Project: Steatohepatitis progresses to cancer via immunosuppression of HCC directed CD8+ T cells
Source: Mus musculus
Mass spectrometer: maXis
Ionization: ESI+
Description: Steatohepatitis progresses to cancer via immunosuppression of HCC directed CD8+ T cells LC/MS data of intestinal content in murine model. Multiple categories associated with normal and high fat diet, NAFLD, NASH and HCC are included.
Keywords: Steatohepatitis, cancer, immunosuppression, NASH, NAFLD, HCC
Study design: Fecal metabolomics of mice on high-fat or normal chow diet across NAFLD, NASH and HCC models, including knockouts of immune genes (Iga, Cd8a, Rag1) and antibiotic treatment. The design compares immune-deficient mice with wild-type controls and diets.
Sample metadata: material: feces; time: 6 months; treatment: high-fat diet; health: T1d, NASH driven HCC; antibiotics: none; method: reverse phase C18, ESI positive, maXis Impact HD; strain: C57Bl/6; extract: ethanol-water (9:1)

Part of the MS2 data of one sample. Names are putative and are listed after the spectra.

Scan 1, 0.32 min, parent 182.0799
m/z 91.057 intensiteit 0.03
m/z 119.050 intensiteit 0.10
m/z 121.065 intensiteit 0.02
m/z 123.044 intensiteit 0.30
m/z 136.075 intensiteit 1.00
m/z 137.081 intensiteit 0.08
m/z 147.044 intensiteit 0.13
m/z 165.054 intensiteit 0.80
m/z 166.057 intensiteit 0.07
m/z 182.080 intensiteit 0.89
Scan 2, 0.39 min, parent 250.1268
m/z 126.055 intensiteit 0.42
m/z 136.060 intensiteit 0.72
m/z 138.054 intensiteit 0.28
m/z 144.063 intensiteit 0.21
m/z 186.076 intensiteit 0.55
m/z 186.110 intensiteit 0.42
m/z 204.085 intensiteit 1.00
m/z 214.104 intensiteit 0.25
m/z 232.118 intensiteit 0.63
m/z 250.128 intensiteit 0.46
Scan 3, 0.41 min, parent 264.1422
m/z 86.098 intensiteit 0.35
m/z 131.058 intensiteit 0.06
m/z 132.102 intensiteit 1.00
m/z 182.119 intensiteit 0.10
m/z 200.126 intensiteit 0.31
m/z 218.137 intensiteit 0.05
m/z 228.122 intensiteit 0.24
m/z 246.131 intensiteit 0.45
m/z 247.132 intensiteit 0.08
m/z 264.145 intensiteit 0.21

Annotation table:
1 (182.0799): Level 2: Tyrosine | C9H11NO3 | [M+H]+ | NC(Cc1ccc(O)cc1)C(=O)O
2 (250.1268): Ion C10H20NO6+, likely [M+H]+ of C10H19NO6; structure open. Likely class: Organooxygen compounds.
Chance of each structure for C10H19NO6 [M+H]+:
CCOC1OC(CO)C(O)C(O)C1NC(C)=O: 49%
CCOC1C(O)C(CO)OC(O)C1NC(C)=O (in silico): 3%
other: 48%
3 (264.1422): Ion C11H22NO6+, likely [M+H]+ of C11H21NO6; structure open. Likely class: Carboxylic acids and derivatives.
Chance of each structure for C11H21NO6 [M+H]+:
CC(C)CC(NCC(=O)C(O)C(O)CO)C(=O)O: 8%
CC(C)CC(NC1OC(CO)C(O)C1O)C(=O)O (in silico): 3%
CC(C)CC(NC(=O)CC(O)C(O)CO)C(=O)O (in silico): 3%
other: 86%
